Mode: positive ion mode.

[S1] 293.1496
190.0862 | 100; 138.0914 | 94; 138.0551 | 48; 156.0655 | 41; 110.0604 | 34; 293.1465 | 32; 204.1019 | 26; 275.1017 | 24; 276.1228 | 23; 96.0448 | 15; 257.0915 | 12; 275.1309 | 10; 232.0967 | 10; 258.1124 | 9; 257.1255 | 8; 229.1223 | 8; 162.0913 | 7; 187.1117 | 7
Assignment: The ion is C15H21N2O4+. Retention time: 4.8 min.
Assigned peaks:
- 96.0448 C5H6NO+
- 110.0604 C6H8NO+
- 138.0551 C7H8NO2+
- 138.0914 C8H12NO+
- 156.0655 C7H10NO3+
- 162.0913 C10H12NO+
- 187.1117 C13H15O+
- 190.0862 C11H12NO2+
- 204.1019 C12H14NO2+ (loss of C3H7NO2)
- 232.0967 C13H14NO3+ (loss of C2H7NO)
- 258.1124 C15H16NO3+ (loss of H2O + NH3)
- 276.1228 C15H18NO4+ (loss of NH3)
- 293.1465 C15H21N2O4+ precursor

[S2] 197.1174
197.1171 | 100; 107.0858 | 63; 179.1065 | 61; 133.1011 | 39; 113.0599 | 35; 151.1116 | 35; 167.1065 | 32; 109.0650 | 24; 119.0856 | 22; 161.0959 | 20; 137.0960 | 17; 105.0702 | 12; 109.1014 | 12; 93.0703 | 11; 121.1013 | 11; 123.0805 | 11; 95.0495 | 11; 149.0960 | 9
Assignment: The ion is C11H17O3+. Retention time: 4.8 min.
Assigned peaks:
- 93.0703 C7H9+
- 95.0495 C6H7O+
- 105.0702 C8H9+ (loss of C3H8O3)
- 107.0858 C8H11+ (loss of C3H6O3)
- 109.0650 C7H9O+ (loss of C4H8O2)
- 109.1014 C8H13+ (loss of C3H4O3)
- 113.0599 C6H9O2+ (loss of C5H8O)
- 119.0856 C9H11+ (loss of C2H6O3)
- 137.0960 C9H13O+ (loss of C2H4O2)
- 151.1116 C10H15O+ (loss of CH2O2)
- 161.0959 C11H13O+ (loss of 2 H2O)
- 167.1065 C10H15O2+ (loss of CH2O)
- 179.1065 C11H15O2+ (loss of H2O)
- 197.1171 C11H17O3+ precursor

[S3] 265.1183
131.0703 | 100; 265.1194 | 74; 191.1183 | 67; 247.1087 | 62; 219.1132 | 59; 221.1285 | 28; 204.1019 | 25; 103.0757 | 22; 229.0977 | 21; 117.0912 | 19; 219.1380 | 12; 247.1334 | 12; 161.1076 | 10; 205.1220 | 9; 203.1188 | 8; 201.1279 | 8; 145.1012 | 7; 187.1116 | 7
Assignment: Ion C13H17N2O4+, likely [M+H]+ of C13H16N2O4; structure open. Retention time: 4.8 min.
Assigned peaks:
- 103.0757 C5H11O2+
- 117.0912 C6H13O2+
- 131.0703 C6H11O3+
- 161.1076 C10H13N2+
- 191.1183 C11H15N2O+ (loss of C2H2O3)
- 203.1188 C12H15N2O+ (loss of CH2O3)
- 204.1019 C12H14NO2+ (loss of CH3NO2)
- 219.1132 C12H15N2O2+ (loss of CH2O2)
- 221.1285 C12H17N2O2+ (loss of CO2)
- 229.0977 C13H13N2O2+ (loss of 2 H2O)
- 247.1087 C13H15N2O3+ (loss of H2O)
- 265.1194 C13H17N2O4+ precursor

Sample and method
Study organism: Bacillariophyta
Instrument: Q Exactive
Study design: The design appears to include several culture groups (coded 1, 2 and C) with blanks and a pooled QC.
Preparation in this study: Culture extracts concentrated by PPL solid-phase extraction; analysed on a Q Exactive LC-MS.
Extract: PPL solid-phase extraction
Dataset: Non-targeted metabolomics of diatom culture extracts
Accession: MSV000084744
